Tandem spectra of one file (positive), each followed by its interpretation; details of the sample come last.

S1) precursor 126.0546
80.0495 / 22, 84.9596 / 476, 88.0442 / 18, 97.0495 / 26, 100.0240 / 11, 102.9700 / 90, 108.0441 / 963 = C6H6NO+, 117.0394 / 15, 120.9806 / 27, 126.0546 / 999 = precursor
Result: Ion C6H8NO2+, likely [M+H]+ of C6H7NO2; structure open. Confidence 0.97. RT = 18 s.
Structure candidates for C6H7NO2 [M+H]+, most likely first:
- 4-Aminocatechol, Nc1ccc(O)c(O)c1 13%
- not listed 87%

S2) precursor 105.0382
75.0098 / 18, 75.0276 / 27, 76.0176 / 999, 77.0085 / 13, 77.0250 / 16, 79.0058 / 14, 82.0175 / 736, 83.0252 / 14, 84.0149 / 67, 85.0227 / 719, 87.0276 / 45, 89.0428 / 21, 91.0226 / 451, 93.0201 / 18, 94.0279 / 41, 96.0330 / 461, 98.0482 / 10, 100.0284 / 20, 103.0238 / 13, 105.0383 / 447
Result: No confident match or formula. RT = 21 s

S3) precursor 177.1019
80.0494 / 65 = C5H6N+, 84.0807 / 106 = C5H10N+, 94.0649 / 999 = C6H8N+, 98.0598 / 27, 108.0805 / 16, 120.0805 / 362 = C8H10N+, 130.0648 / 20, 131.0182 / 10, 132.0804 / 61 = C9H10N+, 134.0961 / 76 = C9H12N+, 146.0959 / 13, 149.0118 / 14, 159.0913 / 43 = C10H11N2+, 177.1021 / 676 = precursor
Result: Ion C10H13N2O+, likely [M+H]+ of C10H12N2O; structure open. Class: Pyridines and derivatives. Confidence 0.97. RT = 23 s.
Structure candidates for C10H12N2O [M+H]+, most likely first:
- cotinine, CN1C(=O)CCC1c1cccnc1 27%
- N-Formylnornicotine, O=CN1CCCC1c1cccnc1 6%
- not listed 67%

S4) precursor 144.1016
84.0443 / 45 = C4H6NO+, 84.0807 / 544 = C5H10N+, 84.9596 / 192, 98.0598 / 999 = C5H8NO+, 98.0960 / 17, 102.0547 / 12, 102.9700 / 56, 117.0697 / 12, 120.9805 / 32, 126.0546 / 54, 144.1015 / 676 = precursor
Result: Ion formula C7H14NO2+; adduct and structure open. Confidence 0.99. RT = 25 s

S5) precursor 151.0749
95.0489 / 13, 100.0241 / 45, 105.0031 / 30, 105.0333 / 13, 118.0346 / 14, 123.0437 / 999 = C7H7O2+, 128.0189 / 97, 146.0296 / 17, 151.0751 / 190 = precursor
Result: Ion formula C9H11O2+; adduct and structure open. Confidence 1.00. RT = 28 s

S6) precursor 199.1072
100.0754 / 31, 108.0679 / 16, 109.0758 / 121 = C6H9N2+, 121.0758 / 504 = C7H9N2+, 125.0706 / 58 = C6H9N2O+, 133.0757 / 103 = C8H9N2+, 134.0836 / 16, 135.0913 / 438 = C8H11N2+, 137.0706 / 109 = C7H9N2O+, 145.0757 / 76 = C9H9N2+, 151.0863 / 90 = C8H11N2O+, 153.1019 / 24, 161.1069 / 12, 163.0862 / 999 = C9H11N2O+, 181.0967 / 560 = C9H13N2O2+, 199.1072 / 846 = precursor
Result: Ion C9H15N2O3+, likely [M+H]+ of C9H14N2O3; structure open. Class: Diazines. Confidence 0.99. RT = 29 s.
Structure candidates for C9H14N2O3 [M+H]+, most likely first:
- 2-Methyl-3-(2',3',4'-trihydroxybutyl)pyrazine, Cc1nccnc1CC(O)C(O)CO 26%
- 4-(6-methylpyrazin-2-yl)butane-1,2,3-triol, Cc1cncc(CC(O)C(O)CO)n1 22%
- not listed 52%

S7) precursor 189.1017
80.0494 / 14 = C5H6N+, 84.0443 / 27 = C4H6NO+, 85.0283 / 18, 85.0476 / 8, 94.0649 / 13 = C6H8N+, 106.0649 / 122 = C7H8N+, 118.0649 / 29 = C8H8N+, 131.0338 / 5, 132.0805 / 28 = C9H10N+, 135.0558 / 13 = C7H7N2O+, 143.0726 / 8, 144.0805 / 264 = C10H10N+, 161.1070 / 22 = C10H13N2+, 171.0918 / 28 = C11H11N2+, 189.1018 / 999 = precursor
Result: Ion formula C11H13N2O+; adduct and structure open. Confidence 1.00. RT = 29 s.
Structure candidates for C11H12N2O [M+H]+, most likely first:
- N'-Formylanatabine, O=CN1CC=CCC1c1cccnc1 20%
- not listed 80%

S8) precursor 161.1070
80.0495 / 20, 84.0444 / 19, 84.9597 / 72, 85.0284 / 35, 85.0477 / 26, 86.0317 / 23, 101.0788 / 11, 102.9701 / 19, 106.0650 / 25, 107.0602 / 196 = C6H7N2+, 117.0696 / 18, 118.0649 / 30, 120.9807 / 15, 130.0649 / 21, 132.0805 / 28, 133.0168 / 16, 143.0726 / 30, 144.0806 / 999 = C10H10N+, 151.0277 / 12, 161.1071 / 405 = precursor
Result: Ion formula C10H13N2+; adduct and structure open. May be an in-source fragment. Confidence 1.00. RT = 30 s

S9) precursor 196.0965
96.0441 / 219 = C5H6NO+, 118.0648 / 47 = C8H8N+, 134.0314 / 17, 138.0659 / 13, 139.0699 / 30, 146.0597 / 999 = C9H8NO+, 147.0436 / 88 = C9H7O2+, 150.0546 / 45 = C8H8NO2+, 150.0910 / 36, 151.0749 / 23, 163.0622 / 15, 178.0517 / 19, 178.0858 / 319 = C10H12NO2+, 179.0698 / 19, 196.0963 / 435 = precursor
Result: Ion C10H14NO3+, likely [M+H]+ of C10H13NO3; structure open. Confidence 0.75. RT = 33 s

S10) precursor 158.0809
84.0443 / 12, 84.0807 / 42 = C5H10N+, 98.0598 / 324 = C5H8NO+, 100.0389 / 11, 112.0754 / 999 = C6H10NO+, 116.0703 / 359 = C5H10NO2+, 125.0023 / 10, 140.0340 / 18, 140.0702 / 267 = C7H10NO2+, 158.0808 / 198 = precursor
Result: Ion C7H12NO3+, likely [M+H]+ of C7H11NO3; structure open. Confidence 0.96. RT = 34 s.
Structure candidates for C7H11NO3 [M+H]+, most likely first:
- N-acetylproline, CC(=O)N1CCCC1C(=O)O 19%
- not listed 81%

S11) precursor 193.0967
78.0337 / 21, 86.0599 / 18, 89.0230 / 10, 96.0441 / 18, 106.0285 / 504 = C6H4NO+, 108.0441 / 11, 129.0179 / 18, 134.0598 / 21, 147.0913 / 280 = C9H11N2+, 148.0753 / 999 = C9H10NO+, 162.0545 / 16, 162.0908 / 17, 165.1016 / 12, 175.0862 / 307 = C10H11N2O+, 193.0966 / 466 = precursor
Result: Ion C10H13N2O2+, likely [M+H]+ of C10H12N2O2; structure open. Confidence 0.96. RT = 35 s.
Structure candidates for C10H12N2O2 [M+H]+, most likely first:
- 3-(4-Formylaminobutyryl)pyridine, O=CNCCCC(=O)c1cccnc1 48%
- not listed 52%

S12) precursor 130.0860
84.0443 / 999 = C4H6NO+, 84.0807 / 50 = C5H10N+, 85.0283 / 602 = C4H5O2+, 85.0647 / 156 = C5H9O+, 87.0039 / 90, 88.0756 / 12, 96.0091 / 10, 98.0598 / 61 = C5H8NO+, 102.0548 / 19, 112.0754 / 13, 113.9634 / 44, 130.0859 / 248 = precursor
Result: Ion formula C6H12NO2+; adduct and structure open. Confidence 1.00. RT = 36 s

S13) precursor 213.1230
80.0494 / 17, 84.0444 / 17, 105.0336 / 21, 122.0833 / 21, 123.0914 / 141 = C7H11N2+, 133.0281 / 133, 135.0914 / 472 = C8H11N2+, 139.0858 / 42 = C7H11N2O+, 147.0914 / 69 = C9H11N2+, 149.0706 / 12, 149.1071 / 287 = C9H13N2+, 151.0385 / 15, 151.0863 / 74 = C8H11N2O+, 159.0915 / 43 = C10H11N2+, 165.1020 / 64 = C9H13N2O+, 168.0650 / 27, 177.0178 / 17, 177.1019 / 702 = C10H13N2O+, 195.0285 / 49, 195.0835 / 13, 195.1124 / 415 = C10H15N2O2+, 213.1229 / 999 = precursor
Result: Ion C10H17N2O3+, likely [M+H]+ of C10H16N2O3; structure open. Class: Diazines. Confidence 0.97. RT = 38 s.
Structure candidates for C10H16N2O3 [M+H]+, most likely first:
- Cc1cnc(C)c(CC(O)C(O)CO)n1 (in silico) 8%
- 4-(5,6-dimethylpyrazin-2-yl)butane-1,2,3-triol, Cc1ncc(CC(O)C(O)CO)nc1C 7%
- Cc1cnc(CC(O)C(O)CO)c(C)n1 (in silico) 4%
- not listed 81%

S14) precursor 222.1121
109.0281 / 19 = C6H5O2+, 111.0437 / 7, 119.0729 / 23, 134.0598 / 7, 148.0754 / 23 = C9H10NO+, 158.0962 / 72 = C11H12N+, 162.0916 / 10, 162.1109 / 12, 164.0705 / 8, 169.0492 / 15, 176.0709 / 45 = C10H10NO2+, 176.1066 / 271 = C11H14NO+, 177.1144 / 17, 181.0713 / 11, 186.0547 / 169, 187.0596 / 10, 194.0814 / 11 = C10H12NO3+, 198.9675 / 11, 204.0657 / 19, 204.1018 / 25 = C12H14NO2+, 216.9792 / 7, 222.1122 / 999 = precursor
Result: Ion C12H16NO3+, likely [M+H]+ of C12H15NO3; structure open. Confidence 0.98. RT = 40 s

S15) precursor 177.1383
80.0495 / 52 = C5H6N+, 84.0807 / 102 = C5H10N+, 94.0650 / 902 = C6H8N+, 98.0599 / 24, 101.0232 / 74, 108.0805 / 16, 120.0806 / 315 = C8H10N+, 132.0807 / 28, 134.0961 / 71 = C9H12N+, 146.0599 / 20, 146.0956 / 12, 148.0752 / 14, 149.0120 / 40, 159.0913 / 37, 167.0227 / 16, 177.1382 / 999 = precursor
Result: Ion formula C11H17N2+; adduct and structure open. Confidence 1.00. RT = 43 s.
Structure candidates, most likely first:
- N-Methylnicotinium, CN1CCCC1c1ccc[n+](C)c1 as [M]+ 20%
- Methylnicotine, Cc1ccc(C2CCCN2C)cn1 as [M+H]+ 6%
- not listed 74%

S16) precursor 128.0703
80.0496 / 16, 82.0651 / 265 = C5H8N+, 84.0150 / 20, 84.0443 / 570 = C4H6NO+, 86.0599 / 43 = C4H8NO+, 100.0242 / 16, 100.0755 / 247 = C5H10NO+, 105.0031 / 16, 110.0316 / 33, 110.0598 / 163 = C6H8NO+, 128.0702 / 999 = precursor
Result: Ion formula C6H10NO2+; adduct and structure open. Confidence 1.00. RT = 47 s.
Structure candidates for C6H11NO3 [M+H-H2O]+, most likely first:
- 4-amino-5-oxohexanoic acid, CC(=O)C(N)CCC(=O)O 13%
- Allysine, NC(CCCC=O)C(=O)O 3%
- not listed 84%

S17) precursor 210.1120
96.0442 / 215 = C5H6NO+, 118.0649 / 47 = C8H8N+, 121.0646 / 48 = C8H9O+, 129.0180 / 10, 140.0340 / 24, 146.0598 / 999 = C9H8NO+, 147.0437 / 90 = C9H7O2+, 163.0626 / 41, 164.0704 / 49 = C9H10NO2+, 164.1068 / 14, 165.0913 / 15, 192.0651 / 11, 192.1014 / 219 = C11H14NO2+, 193.0856 / 17, 210.1120 / 318 = precursor
Result: Ion C11H16NO3+, likely [M+H]+ of C11H15NO3; structure open. Confidence 0.92. RT = 69 s

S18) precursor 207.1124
78.0338 / 17, 84.0443 / 44 = C4H6NO+, 106.0285 / 385 = C6H4NO+, 124.0391 / 25, 148.0754 / 999 = C9H10NO+, 176.1067 / 20, 179.1175 / 29, 189.1021 / 27, 207.1125 / 295 = precursor
Result: Ion C11H15N2O2+, likely [M+H]+ of C11H14N2O2; structure open. Class: Organooxygen compounds. Confidence 0.89. RT = 70 s.
Structure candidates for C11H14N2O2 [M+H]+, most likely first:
- N-methyl-N-(4-oxo-4-pyridin-3-ylbutyl)formamide, CN(C=O)CCCC(=O)c1cccnc1 44%
- not listed 56%

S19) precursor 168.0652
84.9597 / 65, 85.9630 / 16, 94.0651 / 19, 102.9702 / 19, 110.0601 / 15, 111.0442 / 13, 112.0393 / 112 = C5H6NO2+, 112.0473 / 24, 120.9806 / 19, 122.0598 / 748 = C7H8NO+, 125.0471 / 15, 126.0548 / 24, 140.0340 / 235 = C6H6NO3+, 140.0697 / 12, 150.0548 / 999 = C8H8NO2+, 150.0908 / 79, 154.0497 / 14, 168.0650 / 227 = precursor
Result: Ion C8H10NO3+, likely [M+H]+ of C8H9NO3; structure open. Confidence 0.96. RT = 72 s.
Structure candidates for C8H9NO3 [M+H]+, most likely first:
- Pyridoxal, Cc1ncc(CO)c(C=O)c1O 16%
- 3-(5-hydroxy-2-pyridinyl)propanoic acid, O=C(O)CCc1ccc(O)cn1 6%
- 3-(3-hydroxy-2-pyridinyl)propanoic acid, O=C(O)CCc1ncccc1O 6%
- not listed 72%

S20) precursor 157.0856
93.0699 / 18, 95.0853 / 11, 97.0646 / 34, 99.0439 / 999 = C5H7O2+, 111.0803 / 38, 112.0755 / 16, 129.0902 / 11, 130.0650 / 23, 139.0750 / 19, 139.0944 / 16, 157.0860 / 117 = precursor
Result: Ion formula C8H13O3+; adduct and structure open. Confidence 1.00. RT = 74 s

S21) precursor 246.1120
84.0808 / 47 = C5H10N+, 96.0442 / 507 = C5H6NO+, 122.0597 / 12, 123.0438 / 452 = C7H7O2+, 137.0596 / 24, 140.0701 / 12, 142.0858 / 13, 151.0751 / 999 = C9H11O2+, 246.1113 / 101 = precursor
Result: Ion formula C14H16NO3+; adduct and structure open. Confidence 0.99. RT = 79 s

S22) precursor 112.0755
82.0651 / 12 = C5H8N+, 84.0444 / 265 = C4H6NO+, 84.0807 / 45 = C5H10N+, 88.9523 / 6, 89.0016 / 11, 94.0649 / 10, 95.0489 / 7, 98.0071 / 8, 112.0755 / 999 = precursor
Result: Ion formula C6H10NO+; adduct and structure open. Confidence 1.00. RT = 86 s

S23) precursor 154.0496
84.0447 / 10, 112.0392 / 390 = C5H6NO2+, 112.0757 / 14, 126.0546 / 25, 126.0633 / 18, 126.0911 / 23, 136.0752 / 17, 140.0340 / 999 = C6H6NO3+, 154.0494 / 107 = precursor
Result: Ion formula C7H8NO3+; adduct and structure open. Class: Pyridines and derivatives. Confidence 1.00. RT = 89 s

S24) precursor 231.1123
95.0487 / 15, 102.0546 / 20 = C4H8NO2+, 118.0645 / 14 = C8H8N+, 130.0649 / 146 = C9H8N+ indolylmethyl (quinolinium), 143.0725 / 32, 144.0804 / 82 = C10H10N+, 146.0597 / 127 = C9H8NO+, 154.0648 / 67 = C11H8N+, 156.1379 / 12, 157.0884 / 37, 158.0962 / 999 = C11H12N+, 168.0805 / 204 = C12H10N+, 170.0961 / 21 = C12H12N+, 172.0757 / 17 = C11H10NO+, 185.1075 / 20 = C12H13N2+, 187.1227 / 12 = C12H15N2+, 188.0703 / 254 = C11H10NO2+, 196.0753 / 19 = C13H10NO+, 214.0858 / 242 = C13H12NO2+, 231.1129 / 238 = precursor
Result: C13H14N2O2, seen as [M+H]+. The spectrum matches Tetrahydroharman-3-carboxylic acid, CC1NC(C(=O)O)Cc2c1[nH]c1ccccc21 (MSI level 2). Stereochemistry is not determined. (Alkaloids and derivatives / Harmala alkaloids). RT = 96 s

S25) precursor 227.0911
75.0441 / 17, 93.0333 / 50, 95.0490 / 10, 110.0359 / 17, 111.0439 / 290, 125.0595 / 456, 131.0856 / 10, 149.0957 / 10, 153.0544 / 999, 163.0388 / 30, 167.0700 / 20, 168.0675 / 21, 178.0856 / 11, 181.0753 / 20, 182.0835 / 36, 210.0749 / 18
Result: No annotation. RT = 98 s

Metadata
Acquired on: Q Exactive
Preparation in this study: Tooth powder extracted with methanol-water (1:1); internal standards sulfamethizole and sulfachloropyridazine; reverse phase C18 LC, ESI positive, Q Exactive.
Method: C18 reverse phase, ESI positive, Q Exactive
Extract: methanol-water (1:1)
Run type: standard
Material: tobacco stain extract
Study: phase2 1000 teeth
Keywords: Teeth, Stains
